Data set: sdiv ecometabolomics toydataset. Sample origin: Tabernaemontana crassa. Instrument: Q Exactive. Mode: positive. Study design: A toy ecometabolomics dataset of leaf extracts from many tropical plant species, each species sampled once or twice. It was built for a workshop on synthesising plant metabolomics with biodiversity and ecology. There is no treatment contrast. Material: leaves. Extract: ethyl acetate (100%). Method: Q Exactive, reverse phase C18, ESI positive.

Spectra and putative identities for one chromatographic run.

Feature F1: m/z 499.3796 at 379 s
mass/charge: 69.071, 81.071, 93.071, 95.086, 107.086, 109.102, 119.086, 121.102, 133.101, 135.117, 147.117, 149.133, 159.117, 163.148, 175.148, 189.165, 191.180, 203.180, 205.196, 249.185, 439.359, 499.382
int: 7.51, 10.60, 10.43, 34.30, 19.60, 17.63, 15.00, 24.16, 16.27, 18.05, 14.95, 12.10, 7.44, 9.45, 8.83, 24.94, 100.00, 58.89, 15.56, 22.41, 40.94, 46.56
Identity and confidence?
Ion formula C32H51O4+; adduct and structure open. Likely class: Prenol lipids. Estimated probability 1.00.
Peaks: 499.382 precursor; 439.359 C30H47O2+ (C2H4O2 lost); 249.185 C16H25O2+; 205.196 C15H25+; 203.180 C15H23+; 191.180 C14H23+; 189.165 C14H21+; 175.148 C13H19+; 163.148 C12H19+; 159.117 C12H15+; 149.133 C11H17+; 147.117 C11H15+; 135.117 C10H15+; 133.101 C10H13+; 119.086 C9H11+; 109.102 C8H13+; 107.086 C8H11+; 95.086 C7H11+; 93.071 C7H9+; 81.071 C6H9+; 69.071 C5H9+

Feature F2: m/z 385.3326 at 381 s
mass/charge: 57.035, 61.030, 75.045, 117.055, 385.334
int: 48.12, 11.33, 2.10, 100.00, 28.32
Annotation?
C23H45O4+; most likely C23H44O4 as [M+H]+. No structure assigned. Estimated probability 0.91.
Peaks: 385.334 precursor; 117.055 C5H9O3+; 61.030 C2H5O2+; 57.035 C3H5O+

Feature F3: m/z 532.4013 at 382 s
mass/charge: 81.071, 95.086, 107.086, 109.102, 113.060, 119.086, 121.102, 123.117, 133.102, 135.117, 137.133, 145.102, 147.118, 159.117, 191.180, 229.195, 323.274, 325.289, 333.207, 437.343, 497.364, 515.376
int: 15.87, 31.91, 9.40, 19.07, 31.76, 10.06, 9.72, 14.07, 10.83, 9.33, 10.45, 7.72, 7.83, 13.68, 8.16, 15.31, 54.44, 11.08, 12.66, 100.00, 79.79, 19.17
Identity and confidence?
C32H54NO5+; most likely C32H50O5 as [M+NH4]+. No structure assigned. Estimated probability 0.99.
Peaks: 515.376 C32H51O5+ (NH3 lost); 497.364 C32H49O4+ (H2O + NH3 lost); 437.343 C30H45O2+ (C2H9NO3 lost); 333.207 C20H29O4+ (C12H25NO lost); 325.289 C24H37+; 323.274 C24H35+; 229.195 C17H25+; 191.180 C14H23+; 159.117 C12H15+; 147.118 C11H15+; 145.102 C11H13+; 137.133 C10H17+; 135.117 C10H15+; 133.102 C10H13+; 123.117 C9H15+; 119.086 C9H11+; 113.060 C6H9O2+; 109.102 C8H13+; 107.086 C8H11+; 95.086 C7H11+; 81.071 C6H9+

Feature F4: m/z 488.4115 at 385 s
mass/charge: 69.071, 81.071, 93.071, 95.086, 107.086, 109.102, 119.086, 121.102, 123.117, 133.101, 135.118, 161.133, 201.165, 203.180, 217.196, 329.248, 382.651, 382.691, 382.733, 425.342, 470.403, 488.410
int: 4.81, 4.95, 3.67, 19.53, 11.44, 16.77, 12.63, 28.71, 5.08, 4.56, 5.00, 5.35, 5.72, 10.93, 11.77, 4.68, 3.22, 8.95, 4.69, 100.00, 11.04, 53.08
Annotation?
Best ion formula, uncertain: C31H54NO3+. Estimated probability 0.80.
Peaks: 488.410 precursor; 470.403 C31H52NO2+ (H2O lost); 425.342 C29H45O2+ (C2H9NO lost); 329.248 C22H33O2+ (C9H21NO lost); 217.196 C16H25+; 203.180 C15H23+; 201.165 C15H21+; 161.133 C12H17+; 135.118 C10H15+; 133.101 C10H13+; 123.117 C9H15+; 119.086 C9H11+; 109.102 C8H13+; 107.086 C8H11+; 95.086 C7H11+; 81.071 C6H9+; 69.071 C5H9+

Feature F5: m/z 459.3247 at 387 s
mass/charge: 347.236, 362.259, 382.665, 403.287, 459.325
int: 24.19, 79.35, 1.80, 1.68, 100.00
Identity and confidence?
Ion formula C30H44NaO2+; adduct and structure open. Another ion of the same compound would help confirm this. Estimated probability 0.98.

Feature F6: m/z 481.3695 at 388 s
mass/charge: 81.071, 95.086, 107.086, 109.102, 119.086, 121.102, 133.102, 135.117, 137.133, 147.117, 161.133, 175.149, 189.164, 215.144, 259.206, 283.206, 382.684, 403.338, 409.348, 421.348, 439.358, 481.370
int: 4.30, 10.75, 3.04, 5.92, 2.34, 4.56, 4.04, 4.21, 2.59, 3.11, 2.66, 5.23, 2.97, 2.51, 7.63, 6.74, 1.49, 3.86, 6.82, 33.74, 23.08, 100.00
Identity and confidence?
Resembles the [M+H-H2O]+ spectrum of 4,5,9,9,13,20,20-heptamethyl-24-oxahexacyclo[17.3.2.0<1,18>.0<4,17>.0<5,14>.0< 8,13>]tetracos-10-yl acetate (CC(=O)OC1CCC2(C)C(CCC3(C)C2CCC2C4C5OCC4(CCC5(C)C)CCC23C)C1(C)C, m/z 467.3884); the precursor differs by +O -H2. Ion formula C32H49O3+. The link is tentative.
Peaks: 481.370 precursor; 421.348 C30H45O+ (C2H4O2 lost); 283.206 C20H27O+ (C12H22O2 lost); 259.206 C18H27O+; 215.144 C15H19O+; 189.164 C14H21+; 175.149 C13H19+; 161.133 C12H17+; 147.117 C11H15+; 137.133 C10H17+; 135.117 C10H15+; 133.102 C10H13+; 119.086 C9H11+; 109.102 C8H13+; 107.086 C8H11+; 95.086 C7H11+; 81.071 C6H9+

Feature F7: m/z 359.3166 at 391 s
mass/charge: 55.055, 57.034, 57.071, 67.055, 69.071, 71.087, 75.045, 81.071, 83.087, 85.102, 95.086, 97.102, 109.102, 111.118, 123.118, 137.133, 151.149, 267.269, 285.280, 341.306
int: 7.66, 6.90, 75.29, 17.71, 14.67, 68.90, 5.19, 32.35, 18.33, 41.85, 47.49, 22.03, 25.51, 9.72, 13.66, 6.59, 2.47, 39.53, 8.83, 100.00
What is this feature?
C21H42O4, seen as [M+H]+: MG 18:0. Compound class: monoacylglycerol.
Peaks: 341.306 C21H41O3+ (H2O lost); 285.280 C18H37O2+ (C3H6O2 lost); 267.269 C18H35O+ (C3H8O3 lost); 151.149 C11H19+; 137.133 C10H17+; 123.118 C9H15+; 111.118 C8H15+; 109.102 C8H13+; 97.102 C7H13+; 95.086 C7H11+; 85.102 C6H13+; 83.087 C6H11+; 81.071 C6H9+; 75.045 C3H7O2+; 71.087 C5H11+; 69.071 C5H9+; 67.055 C5H7+; 57.071 C4H9+; 57.034 C3H5O+; 55.055 C4H7+

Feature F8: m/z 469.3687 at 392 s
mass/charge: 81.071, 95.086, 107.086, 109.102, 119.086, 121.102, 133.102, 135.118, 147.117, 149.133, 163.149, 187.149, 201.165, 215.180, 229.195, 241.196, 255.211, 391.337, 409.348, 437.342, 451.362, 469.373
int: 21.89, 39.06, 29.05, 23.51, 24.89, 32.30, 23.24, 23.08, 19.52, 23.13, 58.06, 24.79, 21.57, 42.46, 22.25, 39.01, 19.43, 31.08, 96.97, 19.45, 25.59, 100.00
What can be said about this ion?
C31H49O3+; most likely C31H48O3 as [M+H]+. No structure assigned. Likely class: Prenol lipids. Estimated probability 0.83.
Peaks: 469.373 precursor; 451.362 C31H47O2+ (H2O lost); 437.342 C30H45O2+ (CH4O lost); 409.348 C29H45O+ (C2H4O2 lost); 391.337 C29H43+ (C2H6O3 lost); 255.211 C19H27+; 241.196 C18H25+; 229.195 C17H25+; 215.180 C16H23+; 201.165 C15H21+; 187.149 C14H19+; 163.149 C12H19+; 149.133 C11H17+; 147.117 C11H15+; 135.118 C10H15+; 133.102 C10H13+; 119.086 C9H11+; 109.102 C8H13+; 107.086 C8H11+; 95.086 C7H11+; 81.071 C6H9+

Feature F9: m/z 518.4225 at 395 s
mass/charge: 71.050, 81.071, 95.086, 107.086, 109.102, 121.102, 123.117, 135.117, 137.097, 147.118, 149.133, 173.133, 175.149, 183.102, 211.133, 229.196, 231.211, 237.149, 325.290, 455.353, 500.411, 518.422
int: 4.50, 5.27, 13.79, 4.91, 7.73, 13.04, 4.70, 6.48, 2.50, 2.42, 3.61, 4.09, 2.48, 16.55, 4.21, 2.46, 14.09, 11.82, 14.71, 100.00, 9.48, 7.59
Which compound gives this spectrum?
Ion formula C32H56NO4+; adduct and structure open. Estimated probability 0.90.
Peaks: 518.422 precursor; 500.411 C32H54NO3+ (H2O lost); 455.353 C30H47O3+ (C2H9NO lost); 325.290 C24H37+ (C8H19NO4 lost); 237.149 C14H21O3+; 231.211 C17H27+; 211.133 C12H19O3+; 183.102 C10H15O3+; 173.133 C13H17+; 135.117 C10H15+; 123.117 C9H15+; 109.102 C8H13+; 107.086 C8H11+; 95.086 C7H11+; 81.071 C6H9+; 71.050 C4H7O+

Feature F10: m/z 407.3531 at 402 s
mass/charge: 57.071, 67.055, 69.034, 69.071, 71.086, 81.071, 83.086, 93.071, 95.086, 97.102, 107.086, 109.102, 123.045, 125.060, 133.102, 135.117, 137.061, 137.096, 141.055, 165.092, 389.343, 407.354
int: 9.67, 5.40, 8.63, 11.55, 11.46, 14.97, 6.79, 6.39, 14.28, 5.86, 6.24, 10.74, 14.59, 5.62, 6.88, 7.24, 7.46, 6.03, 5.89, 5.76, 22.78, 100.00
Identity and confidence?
Ion formula C26H47O3+; adduct and structure open. Estimated probability 0.99.
Peaks: 407.354 precursor; 389.343 C26H45O2+ (H2O lost); 165.092 C10H13O2+; 141.055 C7H9O3+; 137.096 C9H13O+; 137.061 C8H9O2+; 135.117 C10H15+; 133.102 C10H13+; 125.060 C7H9O2+; 123.045 C7H7O2+; 109.102 C8H13+; 107.086 C8H11+; 97.102 C7H13+; 95.086 C7H11+; 93.071 C7H9+; 83.086 C6H11+; 81.071 C6H9+; 71.086 C5H11+; 69.071 C5H9+; 69.034 C4H5O+; 67.055 C5H7+; 57.071 C4H9+

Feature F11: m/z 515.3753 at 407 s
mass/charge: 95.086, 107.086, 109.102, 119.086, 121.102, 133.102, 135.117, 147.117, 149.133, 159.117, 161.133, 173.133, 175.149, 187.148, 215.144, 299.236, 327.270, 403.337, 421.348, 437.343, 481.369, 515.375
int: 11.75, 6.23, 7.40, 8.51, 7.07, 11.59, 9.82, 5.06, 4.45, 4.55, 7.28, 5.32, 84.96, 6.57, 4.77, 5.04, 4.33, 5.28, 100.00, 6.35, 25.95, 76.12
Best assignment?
C32H51O5+; most likely C32H50O5 as [M+H]+. No structure assigned. Estimated probability 0.94.
Peaks: 515.375 precursor; 437.343 C30H45O2+ (C2H6O3 lost); 421.348 C30H45O+ (C2H6O4 lost); 403.337 C30H43+ (C2H8O5 lost); 327.270 C23H35O+ (C9H16O4 lost); 299.236 C21H31O+; 215.144 C15H19O+; 187.148 C14H19+; 175.149 C13H19+; 173.133 C13H17+; 161.133 C12H17+; 159.117 C12H15+; 149.133 C11H17+; 147.117 C11H15+; 135.117 C10H15+; 133.102 C10H13+; 119.086 C9H11+; 109.102 C8H13+; 107.086 C8H11+; 95.086 C7H11+
Chance of each structure for C32H50O5 [M+H]+: CC(=O)OC1CCC2(C)C(CCC3(C)C2C(=O)C=C2C3(C)CCC3(C)CCC(C)(C)CC23OO)C1(C)C 10%; none of these 90%

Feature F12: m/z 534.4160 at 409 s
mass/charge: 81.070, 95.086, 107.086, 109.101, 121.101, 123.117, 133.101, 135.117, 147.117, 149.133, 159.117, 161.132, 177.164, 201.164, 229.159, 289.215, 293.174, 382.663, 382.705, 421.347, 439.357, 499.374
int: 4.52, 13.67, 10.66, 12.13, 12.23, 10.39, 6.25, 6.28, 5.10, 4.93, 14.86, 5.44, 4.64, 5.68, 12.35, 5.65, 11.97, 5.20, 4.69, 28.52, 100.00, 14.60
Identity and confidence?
C32H56NO5+; most likely C32H52O5 as [M+NH4]+. No structure assigned. Estimated probability 0.98.
Peaks: 439.357 C30H47O2+ (C2H9NO3 lost); 421.347 C30H45O+ (C2H11NO4 lost); 293.174 C17H25O4+; 289.215 C19H29O2+; 229.159 C16H21O+; 201.164 C15H21+; 177.164 C13H21+; 161.132 C12H17+; 159.117 C12H15+; 149.133 C11H17+; 147.117 C11H15+; 135.117 C10H15+; 133.101 C10H13+; 123.117 C9H15+; 109.101 C8H13+; 107.086 C8H11+; 95.086 C7H11+; 81.070 C6H9+

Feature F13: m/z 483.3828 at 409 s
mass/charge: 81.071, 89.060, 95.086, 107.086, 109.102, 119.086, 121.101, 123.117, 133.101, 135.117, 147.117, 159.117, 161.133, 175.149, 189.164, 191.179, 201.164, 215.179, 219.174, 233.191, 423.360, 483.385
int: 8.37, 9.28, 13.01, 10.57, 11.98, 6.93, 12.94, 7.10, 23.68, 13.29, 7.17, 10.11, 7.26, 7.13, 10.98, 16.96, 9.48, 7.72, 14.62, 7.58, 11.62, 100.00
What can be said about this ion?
C32H51O3+; most likely C32H50O3 as [M+H]+. No structure assigned. Likely class: Prenol lipids. Estimated probability 0.88.
Peaks: 483.385 precursor; 233.191 C16H25O+; 219.174 C15H23O+; 215.179 C16H23+; 201.164 C15H21+; 191.179 C14H23+; 189.164 C14H21+; 175.149 C13H19+; 161.133 C12H17+; 159.117 C12H15+; 147.117 C11H15+; 135.117 C10H15+; 133.101 C10H13+; 123.117 C9H15+; 119.086 C9H11+; 109.102 C8H13+; 107.086 C8H11+; 95.086 C7H11+; 81.071 C6H9+

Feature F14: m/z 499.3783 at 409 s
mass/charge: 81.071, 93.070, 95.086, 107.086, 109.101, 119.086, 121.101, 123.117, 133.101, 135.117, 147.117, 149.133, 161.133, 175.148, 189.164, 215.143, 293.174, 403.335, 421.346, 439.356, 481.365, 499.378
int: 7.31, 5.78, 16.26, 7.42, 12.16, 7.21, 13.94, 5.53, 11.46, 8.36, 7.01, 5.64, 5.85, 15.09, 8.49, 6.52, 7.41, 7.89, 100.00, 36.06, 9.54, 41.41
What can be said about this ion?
Ion formula C32H51O4+; adduct and structure open. Likely class: Prenol lipids. Estimated probability 1.00.
Peaks: 499.378 precursor; 481.365 C32H49O3+ (H2O lost); 439.356 C30H47O2+ (C2H4O2 lost); 421.346 C30H45O+ (C2H6O3 lost); 403.335 C30H43+ (C2H8O4 lost); 293.174 C17H25O4+; 215.143 C15H19O+; 189.164 C14H21+; 175.148 C13H19+; 161.133 C12H17+; 149.133 C11H17+; 147.117 C11H15+; 135.117 C10H15+; 133.101 C10H13+; 123.117 C9H15+; 119.086 C9H11+; 109.101 C8H13+; 107.086 C8H11+; 95.086 C7H11+; 93.070 C7H9+; 81.071 C6H9+

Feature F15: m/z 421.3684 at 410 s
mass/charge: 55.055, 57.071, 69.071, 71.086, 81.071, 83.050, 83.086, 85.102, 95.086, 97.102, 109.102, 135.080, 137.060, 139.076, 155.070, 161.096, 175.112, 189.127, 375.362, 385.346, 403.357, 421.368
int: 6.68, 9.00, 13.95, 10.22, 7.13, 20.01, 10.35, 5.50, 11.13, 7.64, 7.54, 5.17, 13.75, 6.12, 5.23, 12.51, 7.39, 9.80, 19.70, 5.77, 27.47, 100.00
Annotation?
Ion formula C27H49O3+; adduct and structure open. Estimated probability 0.99.
Peaks: 421.368 precursor; 403.357 C27H47O2+ (H2O lost); 385.346 C27H45O+ (2 H2O lost); 375.362 C26H47O+ (CH2O2 lost); 189.127 C13H17O+; 175.112 C12H15O+; 161.096 C11H13O+; 155.070 C8H11O3+; 139.076 C8H11O2+; 137.060 C8H9O2+; 135.080 C9H11O+; 109.102 C8H13+; 97.102 C7H13+; 95.086 C7H11+; 85.102 C6H13+; 83.086 C6H11+; 83.050 C5H7O+; 81.071 C6H9+; 71.086 C5H11+; 69.071 C5H9+; 57.071 C4H9+; 55.055 C4H7+

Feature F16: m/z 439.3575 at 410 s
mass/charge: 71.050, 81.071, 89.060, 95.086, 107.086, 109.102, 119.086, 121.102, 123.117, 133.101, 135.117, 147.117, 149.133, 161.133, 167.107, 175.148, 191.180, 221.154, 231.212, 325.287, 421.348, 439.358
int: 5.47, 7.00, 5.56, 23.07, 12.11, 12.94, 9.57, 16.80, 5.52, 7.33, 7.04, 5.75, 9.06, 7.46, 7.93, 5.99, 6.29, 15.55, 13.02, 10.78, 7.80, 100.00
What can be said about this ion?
Ion formula C30H47O2+; adduct and structure open. Likely class: Prenol lipids. Estimated probability 1.00. May be an in-source fragment of F12.
Peaks: 439.358 precursor; 421.348 C30H45O+ (H2O lost); 325.287 C24H37+ (C6H10O2 lost); 231.212 C17H27+; 221.154 C14H21O2+; 191.180 C14H23+; 175.148 C13H19+; 167.107 C10H15O2+; 161.133 C12H17+; 149.133 C11H17+; 147.117 C11H15+; 135.117 C10H15+; 133.101 C10H13+; 123.117 C9H15+; 119.086 C9H11+; 109.102 C8H13+; 107.086 C8H11+; 95.086 C7H11+; 81.071 C6H9+; 71.050 C4H7O+

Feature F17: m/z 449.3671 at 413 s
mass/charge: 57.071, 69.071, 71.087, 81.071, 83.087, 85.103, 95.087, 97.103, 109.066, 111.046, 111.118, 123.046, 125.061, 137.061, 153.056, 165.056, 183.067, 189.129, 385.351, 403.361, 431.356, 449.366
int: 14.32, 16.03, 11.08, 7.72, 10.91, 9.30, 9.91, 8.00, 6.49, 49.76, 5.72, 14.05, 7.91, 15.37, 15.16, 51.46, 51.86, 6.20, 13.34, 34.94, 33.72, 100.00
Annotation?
Ion formula C28H49O4+; adduct and structure open. Estimated probability 0.94.
Peaks: 449.366 precursor; 431.356 C28H47O3+ (H2O lost); 403.361 C27H47O2+ (CH2O2 lost); 385.351 C27H45O+ (CH2O2 + H2O lost); 189.129 C13H17O+; 183.067 C9H11O4+; 165.056 C9H9O3+; 153.056 C8H9O3+; 137.061 C8H9O2+; 125.061 C7H9O2+; 123.046 C7H7O2+; 111.118 C8H15+; 111.046 C6H7O2+; 109.066 C7H9O+; 97.103 C7H13+; 95.087 C7H11+; 85.103 C6H13+; 83.087 C6H11+; 81.071 C6H9+; 71.087 C5H11+; 69.071 C5H9+; 57.071 C4H9+

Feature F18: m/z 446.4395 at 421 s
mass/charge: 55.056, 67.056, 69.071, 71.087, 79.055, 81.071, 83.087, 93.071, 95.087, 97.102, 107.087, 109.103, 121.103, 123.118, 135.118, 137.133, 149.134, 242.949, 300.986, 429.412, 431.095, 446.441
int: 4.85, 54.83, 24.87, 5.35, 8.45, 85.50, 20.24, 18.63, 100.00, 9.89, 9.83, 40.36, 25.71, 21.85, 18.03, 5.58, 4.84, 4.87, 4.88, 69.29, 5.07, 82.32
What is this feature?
Best ion formula, uncertain: C30H56NO+. Estimated probability 0.76.
Peaks: 446.441 precursor; 429.412 C30H53O+ (NH3 lost); 149.134 C11H17+; 137.133 C10H17+; 135.118 C10H15+; 123.118 C9H15+; 109.103 C8H13+; 107.087 C8H11+; 97.102 C7H13+; 95.087 C7H11+; 93.071 C7H9+; 83.087 C6H11+; 81.071 C6H9+; 79.055 C6H7+; 71.087 C5H11+; 69.071 C5H9+; 67.056 C5H7+; 55.056 C4H7+

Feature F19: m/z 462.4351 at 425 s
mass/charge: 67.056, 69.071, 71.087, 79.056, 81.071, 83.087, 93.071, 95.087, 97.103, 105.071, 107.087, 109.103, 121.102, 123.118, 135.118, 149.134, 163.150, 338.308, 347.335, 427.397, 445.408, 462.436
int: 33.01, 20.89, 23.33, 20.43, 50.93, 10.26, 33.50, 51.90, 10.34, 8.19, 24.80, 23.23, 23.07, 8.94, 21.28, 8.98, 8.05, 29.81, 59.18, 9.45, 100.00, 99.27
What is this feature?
Ion formula C30H56NO2+; adduct and structure open. Likely class: Fatty Acyls. Estimated probability 0.99.
Peaks: 462.436 precursor; 445.408 C30H53O2+ (NH3 lost); 427.397 C30H51O+ (H2O + NH3 lost); 347.335 C24H43O+ (C6H13NO lost); 338.308 C21H40NO2+ (C9H16 lost); 163.150 C12H19+; 149.134 C11H17+; 135.118 C10H15+; 123.118 C9H15+; 109.103 C8H13+; 107.087 C8H11+; 105.071 C8H9+; 97.103 C7H13+; 95.087 C7H11+; 93.071 C7H9+; 83.087 C6H11+; 81.071 C6H9+; 79.056 C6H7+; 71.087 C5H11+; 69.071 C5H9+; 67.056 C5H7+

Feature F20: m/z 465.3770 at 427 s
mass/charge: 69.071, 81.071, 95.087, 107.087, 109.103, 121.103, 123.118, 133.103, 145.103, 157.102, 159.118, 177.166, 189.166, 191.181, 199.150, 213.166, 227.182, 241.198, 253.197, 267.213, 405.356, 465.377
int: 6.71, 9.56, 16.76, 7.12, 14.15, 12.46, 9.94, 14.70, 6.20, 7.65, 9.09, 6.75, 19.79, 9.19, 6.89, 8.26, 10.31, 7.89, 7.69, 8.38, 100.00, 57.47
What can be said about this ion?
Ion formula C32H49O2+; adduct and structure open. Estimated probability 0.99.
Peaks: 465.377 precursor; 405.356 C30H45+ (C2H4O2 lost); 267.213 C20H27+ (C12H22O2 lost); 253.197 C19H25+; 241.198 C18H25+; 227.182 C17H23+; 213.166 C16H21+; 199.150 C15H19+; 191.181 C14H23+; 189.166 C14H21+; 177.166 C13H21+; 159.118 C12H15+; 157.102 C12H13+; 145.103 C11H13+; 133.103 C10H13+; 123.118 C9H15+; 109.103 C8H13+; 107.087 C8H11+; 95.087 C7H11+; 81.071 C6H9+; 69.071 C5H9+

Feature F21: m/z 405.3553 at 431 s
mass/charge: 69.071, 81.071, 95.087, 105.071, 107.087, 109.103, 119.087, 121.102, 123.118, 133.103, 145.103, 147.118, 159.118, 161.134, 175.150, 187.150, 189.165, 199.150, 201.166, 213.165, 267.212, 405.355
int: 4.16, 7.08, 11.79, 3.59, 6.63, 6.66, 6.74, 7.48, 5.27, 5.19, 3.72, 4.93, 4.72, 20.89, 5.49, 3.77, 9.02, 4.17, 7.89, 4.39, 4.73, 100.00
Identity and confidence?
Ion formula C30H45+; adduct and structure open. Estimated probability 0.98.
Peaks: 405.355 precursor; 267.212 C20H27+ (C10H18 lost); 213.165 C16H21+ (C14H24 lost); 201.166 C15H21+; 199.150 C15H19+; 189.165 C14H21+; 187.150 C14H19+; 175.150 C13H19+; 161.134 C12H17+; 159.118 C12H15+; 147.118 C11H15+; 145.103 C11H13+; 133.103 C10H13+; 123.118 C9H15+; 119.087 C9H11+; 109.103 C8H13+; 107.087 C8H11+; 105.071 C8H9+; 95.087 C7H11+; 81.071 C6H9+; 69.071 C5H9+

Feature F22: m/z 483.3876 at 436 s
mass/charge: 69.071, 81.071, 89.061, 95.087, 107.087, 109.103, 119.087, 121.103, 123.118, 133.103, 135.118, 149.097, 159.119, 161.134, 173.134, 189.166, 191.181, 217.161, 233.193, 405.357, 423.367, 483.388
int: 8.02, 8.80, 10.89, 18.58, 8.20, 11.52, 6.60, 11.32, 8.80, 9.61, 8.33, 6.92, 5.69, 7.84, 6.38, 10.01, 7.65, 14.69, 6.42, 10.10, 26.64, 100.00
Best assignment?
Ion formula C32H51O3+; adduct and structure open. Likely class: Prenol lipids. Estimated probability 1.00.
Peaks: 483.388 precursor; 423.367 C30H47O+ (C2H4O2 lost); 405.357 C30H45+ (C2H6O3 lost); 233.193 C16H25O+; 217.161 C15H21O+; 191.181 C14H23+; 189.166 C14H21+; 173.134 C13H17+; 161.134 C12H17+; 159.119 C12H15+; 149.097 C10H13O+; 135.118 C10H15+; 133.103 C10H13+; 123.118 C9H15+; 119.087 C9H11+; 109.103 C8H13+; 107.087 C8H11+; 95.087 C7H11+; 81.071 C6H9+; 69.071 C5H9+

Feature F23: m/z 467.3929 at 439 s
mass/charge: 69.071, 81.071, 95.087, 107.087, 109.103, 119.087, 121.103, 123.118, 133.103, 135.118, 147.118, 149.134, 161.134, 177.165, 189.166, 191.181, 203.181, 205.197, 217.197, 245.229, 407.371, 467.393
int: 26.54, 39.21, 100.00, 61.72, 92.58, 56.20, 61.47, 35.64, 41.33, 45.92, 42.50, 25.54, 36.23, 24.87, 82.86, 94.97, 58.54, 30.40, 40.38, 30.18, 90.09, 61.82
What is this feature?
Ion formula C32H51O2+; adduct and structure open. Likely class: Prenol lipids. Estimated probability 1.00.
Peaks: 467.393 precursor; 407.371 C30H47+ (C2H4O2 lost); 245.229 C18H29+; 217.197 C16H25+; 205.197 C15H25+; 203.181 C15H23+; 191.181 C14H23+; 189.166 C14H21+; 177.165 C13H21+; 161.134 C12H17+; 149.134 C11H17+; 147.118 C11H15+; 135.118 C10H15+; 133.103 C10H13+; 123.118 C9H15+; 119.087 C9H11+; 109.103 C8H13+; 107.087 C8H11+; 95.087 C7H11+; 81.071 C6H9+; 69.071 C5H9+

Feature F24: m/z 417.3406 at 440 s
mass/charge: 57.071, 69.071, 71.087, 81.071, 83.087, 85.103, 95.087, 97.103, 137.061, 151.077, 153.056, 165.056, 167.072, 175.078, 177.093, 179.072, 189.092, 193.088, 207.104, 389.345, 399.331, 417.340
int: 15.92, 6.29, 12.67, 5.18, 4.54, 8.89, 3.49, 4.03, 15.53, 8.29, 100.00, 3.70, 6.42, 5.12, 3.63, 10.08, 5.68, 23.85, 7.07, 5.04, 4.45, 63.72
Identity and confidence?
Ion formula C27H45O3+; adduct and structure open. Estimated probability 1.00.
Peaks: 417.340 precursor; 399.331 C27H43O2+ (H2O lost); 389.345 C26H45O2+ (CO lost); 207.104 C12H15O3+; 193.088 C11H13O3+; 189.092 C12H13O2+; 179.072 C10H11O3+; 175.078 C11H11O2+; 167.072 C9H11O3+; 153.056 C8H9O3+; 151.077 C9H11O2+; 137.061 C8H9O2+; 97.103 C7H13+; 85.103 C6H13+; 83.087 C6H11+; 81.071 C6H9+; 71.087 C5H11+; 69.071 C5H9+; 57.071 C4H9+

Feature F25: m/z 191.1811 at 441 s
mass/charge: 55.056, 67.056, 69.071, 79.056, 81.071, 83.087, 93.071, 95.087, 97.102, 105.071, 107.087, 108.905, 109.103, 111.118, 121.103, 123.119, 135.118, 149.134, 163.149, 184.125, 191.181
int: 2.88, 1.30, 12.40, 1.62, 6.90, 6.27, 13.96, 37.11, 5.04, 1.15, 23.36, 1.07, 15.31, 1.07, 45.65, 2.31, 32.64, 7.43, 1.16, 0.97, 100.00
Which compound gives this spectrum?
Ion formula C14H23+; adduct and structure open. Estimated probability 1.00.
Peaks: 191.181 precursor; 149.134 C11H17+ (C3H6 lost); 135.118 C10H15+ (C4H8 lost); 123.119 C9H15+ (C5H8 lost); 109.103 C8H13+ (C6H10 lost); 107.087 C8H11+ (C6H12 lost); 97.102 C7H13+ (C7H10 lost); 95.087 C7H11+ (C7H12 lost); 93.071 C7H9+ (C7H14 lost); 83.087 C6H11+ (C8H12 lost); 81.071 C6H9+ (C8H14 lost); 69.071 C5H9+ (C9H14 lost); 55.056 C4H7+ (C10H16 lost)
